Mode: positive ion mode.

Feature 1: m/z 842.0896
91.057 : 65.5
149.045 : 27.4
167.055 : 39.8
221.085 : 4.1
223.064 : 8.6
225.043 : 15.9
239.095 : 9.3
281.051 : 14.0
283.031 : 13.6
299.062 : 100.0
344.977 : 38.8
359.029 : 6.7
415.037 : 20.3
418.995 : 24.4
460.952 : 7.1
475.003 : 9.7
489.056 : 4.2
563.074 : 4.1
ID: Not annotated. RT = 12.2 min

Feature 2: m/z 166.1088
124.087 : 16.1 C6H10N3+ (CH2N2 lost)
125.082 : 100.0 C5H9N4+ (C2H3N lost)
149.082 : 18.1 C7H9N4+ (NH3 lost)
166.109 : 32.2 C7H12N5+ (precursor)
ID: The ion is C7H12N5+. (p = 1.00). RT = 12.2 min

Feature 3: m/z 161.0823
79.029 : 17.3 C4H3N2+ (C4H6N2 lost)
93.045 : 21.5 C5H5N2+ (C3H4N2 lost)
95.060 : 4.4 C5H7N2+ (C3H2N2 lost)
120.056 : 59.9 C6H6N3+ (C2H3N lost)
121.064 : 100.0 C6H7N3+•
134.071 : 15.1 C7H8N3+ (HCN lost)
138.066 : 12.3
161.082 : 97.4 C8H9N4+ (precursor)
ID: The ion is C8H9N4+. (p = 1.00). RT = 12.3 min

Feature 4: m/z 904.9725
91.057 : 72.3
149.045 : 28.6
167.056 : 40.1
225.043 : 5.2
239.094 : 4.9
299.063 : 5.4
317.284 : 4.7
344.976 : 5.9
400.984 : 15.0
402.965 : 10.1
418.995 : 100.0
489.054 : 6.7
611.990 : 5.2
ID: Not annotated. RT = 12.3 min

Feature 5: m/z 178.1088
95.061 : 30.5 C5H7N2+ (C3H5N3 lost)
96.056 : 22.2 C4H6N3+ (C4H6N2 lost)
109.076 : 4.0 C6H9N2+ (C2H3N3 lost)
110.071 : 22.3 C5H8N3+ (C3H4N2 lost)
120.056 : 18.0 C6H6N3+ (C2H6N2 lost)
121.064 : 4.9
122.071 : 7.1 C6H8N3+ (C2H4N2 lost)
124.087 : 6.1 C6H10N3+ (C2H2N2 lost)
135.066 : 5.1 C6H7N4+ (C2H5N lost)
136.087 : 26.8 C7H10N3+ (CH2N2 lost)
137.082 : 100.0 C6H9N4+ (C2H3N lost)
151.098 : 5.3 C7H11N4+ (HCN lost)
161.082 : 85.1 C8H9N4+ (NH3 lost)
178.109 : 63.5 C8H12N5+ (precursor)
ID: The ion is C8H12N5+. (p = 1.00). RT = 12.3 min

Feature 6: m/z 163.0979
81.045 : 37.4 C4H5N2+ (C4H6N2 lost)
82.053 : 36.1
95.060 : 11.6 C5H7N2+ (C3H4N2 lost)
97.076 : 11.8 C5H9N2+ (C3H2N2 lost)
122.071 : 98.0 C6H8N3+ (C2H3N lost)
123.079 : 38.1 C6H9N3+•
136.087 : 34.3 C7H10N3+ (HCN lost)
140.082 : 20.7
163.098 : 100.0 C8H11N4+ (precursor)
ID: The ion is C8H11N4+. (p = 1.00). RT = 12.3 min

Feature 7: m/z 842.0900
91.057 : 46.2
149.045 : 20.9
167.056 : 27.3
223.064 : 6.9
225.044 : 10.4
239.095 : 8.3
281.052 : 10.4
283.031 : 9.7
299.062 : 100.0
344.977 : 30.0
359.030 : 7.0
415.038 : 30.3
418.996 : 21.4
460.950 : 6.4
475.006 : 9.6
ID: No confident match or formula. RT = 12.3 min

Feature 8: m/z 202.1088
79.029 : 7.6 C4H3N2+ (C6H9N3 lost)
93.045 : 9.1 C5H5N2+ (C5H7N3 lost)
120.056 : 19.8 C6H6N3+ (C4H6N2 lost)
121.064 : 6.0
134.071 : 5.7 C7H8N3+ (C3H4N2 lost)
161.082 : 100.0 C8H9N4+ (C2H3N lost)
162.090 : 4.9
175.098 : 4.5 C9H11N4+ (HCN lost)
179.093 : 21.0
202.109 : 44.8 C10H12N5+ (precursor)
ID: The ion is C10H12N5+. (p = 0.99). RT = 12.3 min

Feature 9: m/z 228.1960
81.070 : 10.7 C6H9+ (C7H17NO2 lost)
83.086 : 7.5 C6H11+ (C7H15NO2 lost)
95.086 : 22.8 C7H11+ (C6H15NO2 lost)
97.101 : 6.0 C7H13+ (C6H13NO2 lost)
100.112 : 5.0 C6H14N+ (C7H12O2 lost)
101.116 : 4.4
109.101 : 12.0 C8H13+ (C5H13NO2 lost)
116.952 : 4.4
119.975 : 5.5
133.101 : 5.8 C10H13+ (C3H13NO2 lost)
146.071 : 5.5
163.965 : 6.6
175.148 : 14.2 C13H19+ (2 H2O + NH3 lost)
187.099 : 6.3
193.159 : 7.0 C13H21O+ (H2O + NH3 lost)
210.185 : 100.0 C13H24NO+ (H2O lost)
228.197 : 55.1 C13H26NO2+ (precursor)
ID: Ion C13H26NO2+, likely [M+H]+ of C13H25NO2; structure open. (p = 0.90). RT = 12.3 min.
Candidates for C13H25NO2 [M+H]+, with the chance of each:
- 13-aminotridec-8-enoic acid, NCCCCC=CCCCCCCC(=O)O (0.41)
- none of these (0.59)

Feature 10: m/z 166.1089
124.087 : 18.6 C6H10N3+ (CH2N2 lost)
125.082 : 100.0 C5H9N4+ (C2H3N lost)
149.082 : 17.8 C7H9N4+ (NH3 lost)
166.109 : 32.1 C7H12N5+ (precursor)
ID: The ion is C7H12N5+. (p = 1.00). RT = 12.4 min

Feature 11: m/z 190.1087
80.050 : 8.9 C5H6N+ (C4H6N4 lost)
85.040 : 6.4
107.061 : 4.8 C6H7N2+ (C3H5N3 lost)
108.056 : 8.4 C5H6N3+ (C4H6N2 lost)
122.071 : 5.9 C6H8N3+ (C3H4N2 lost)
124.087 : 7.6 C6H10N3+ (C3H2N2 lost)
132.056 : 6.0 C7H6N3+ (C2H6N2 lost)
148.087 : 7.5 C8H10N3+ (CH2N2 lost)
149.082 : 100.0 C7H9N4+ (C2H3N lost)
150.090 : 6.0
163.098 : 5.1 C8H11N4+ (HCN lost)
173.082 : 15.1 C9H9N4+ (NH3 lost)
190.109 : 27.5 C9H12N5+ (precursor)
ID: The ion is C9H12N5+. (p = 0.99). RT = 12.4 min

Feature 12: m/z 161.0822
79.029 : 16.3 C4H3N2+ (C4H6N2 lost)
93.045 : 19.6 C5H5N2+ (C3H4N2 lost)
119.060 : 4.2 C7H7N2+ (CH2N2 lost)
120.056 : 57.2 C6H6N3+ (C2H3N lost)
121.064 : 100.0 C6H7N3+•
134.071 : 14.8 C7H8N3+ (HCN lost)
138.066 : 10.7
161.082 : 91.8 C8H9N4+ (precursor)
ID: The ion is C8H9N4+. (p = 1.00). RT = 12.4 min

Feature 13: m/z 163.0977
81.045 : 37.2 C4H5N2+ (C4H6N2 lost)
82.053 : 38.6
95.060 : 11.4 C5H7N2+ (C3H4N2 lost)
97.076 : 11.8 C5H9N2+ (C3H2N2 lost)
121.076 : 3.9 C7H9N2+ (CH2N2 lost)
122.071 : 97.0 C6H8N3+ (C2H3N lost)
123.079 : 38.5 C6H9N3+•
136.087 : 34.4 C7H10N3+ (HCN lost)
140.082 : 21.2
163.098 : 100.0 C8H11N4+ (precursor)
ID: The ion is C8H11N4+. (p = 1.00). RT = 12.4 min

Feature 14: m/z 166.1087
124.087 : 19.7 C6H10N3+ (CH2N2 lost)
125.082 : 100.0 C5H9N4+ (C2H3N lost)
149.082 : 17.2 C7H9N4+ (NH3 lost)
166.109 : 33.1 C7H12N5+ (precursor)
ID: The ion is C7H12N5+. (p = 1.00). RT = 12.5 min

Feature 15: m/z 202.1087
79.029 : 7.0 C4H3N2+ (C6H9N3 lost)
93.045 : 9.0 C5H5N2+ (C5H7N3 lost)
120.056 : 19.1 C6H6N3+ (C4H6N2 lost)
121.064 : 4.9
134.071 : 5.8 C7H8N3+ (C3H4N2 lost)
161.082 : 100.0 C8H9N4+ (C2H3N lost)
162.090 : 4.1
175.098 : 5.9 C9H11N4+ (HCN lost)
179.093 : 19.4
202.109 : 39.2 C10H12N5+ (precursor)
ID: The ion is C10H12N5+. (p = 0.99). RT = 12.5 min

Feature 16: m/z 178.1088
95.061 : 33.0 C5H7N2+ (C3H5N3 lost)
96.056 : 28.3 C4H6N3+ (C4H6N2 lost)
109.076 : 4.4 C6H9N2+ (C2H3N3 lost)
110.071 : 28.1 C5H8N3+ (C3H4N2 lost)
120.056 : 17.8 C6H6N3+ (C2H6N2 lost)
121.064 : 4.5
122.071 : 6.9 C6H8N3+ (C2H4N2 lost)
124.087 : 7.1 C6H10N3+ (C2H2N2 lost)
135.066 : 5.2 C6H7N4+ (C2H5N lost)
136.075 : 4.6
136.087 : 32.7 C7H10N3+ (CH2N2 lost)
137.082 : 100.0 C6H9N4+ (C2H3N lost)
138.090 : 4.7
149.082 : 4.5 C7H9N4+ (CH3N lost)
151.098 : 6.2 C7H11N4+ (HCN lost)
154.098 : 6.2
161.082 : 83.9 C8H9N4+ (NH3 lost)
178.109 : 73.9 C8H12N5+ (precursor)
ID: The ion is C8H12N5+. (p = 1.00). RT = 12.5 min

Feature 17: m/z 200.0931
81.045 : 5.0 C4H5N2+ (C6H5N3 lost)
109.040 : 29.6
118.040 : 58.0 C6H4N3+ (C4H6N2 lost)
120.056 : 6.3 C6H6N3+ (C4H4N2 lost)
122.071 : 5.6 C6H8N3+ (C4H2N2 lost)
132.056 : 14.6 C7H6N3+ (C3H4N2 lost)
133.064 : 27.0 C7H7N3+•
136.051 : 94.9
159.067 : 80.1 C8H7N4+ (C2H3N lost)
160.075 : 100.0 C8H8N4+•
171.181 : 4.5
173.082 : 14.1 C9H9N4+ (HCN lost)
177.077 : 5.0
200.093 : 76.2 C10H10N5+ (precursor)
ID: The ion is C10H10N5+. (p = 0.93). RT = 12.5 min

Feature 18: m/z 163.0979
81.045 : 35.0 C4H5N2+ (C4H6N2 lost)
82.053 : 36.1
95.060 : 10.9 C5H7N2+ (C3H4N2 lost)
97.076 : 11.1 C5H9N2+ (C3H2N2 lost)
121.076 : 4.2 C7H9N2+ (CH2N2 lost)
122.071 : 92.0 C6H8N3+ (C2H3N lost)
123.079 : 37.2 C6H9N3+•
136.087 : 35.2 C7H10N3+ (HCN lost)
140.082 : 20.0
163.098 : 100.0 C8H11N4+ (precursor)
ID: The ion is C8H11N4+. (p = 1.00). RT = 12.5 min

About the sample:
Source given for the study: environmental samples
Mass spectrometer: Q Exactive
Study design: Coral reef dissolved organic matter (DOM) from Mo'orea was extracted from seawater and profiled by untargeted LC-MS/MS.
Material: seawater DOM (PPL extract)
Setting: coral reef, Mo'orea
Method: Q Exactive LC-MS/MS, PPL extract
Dataset: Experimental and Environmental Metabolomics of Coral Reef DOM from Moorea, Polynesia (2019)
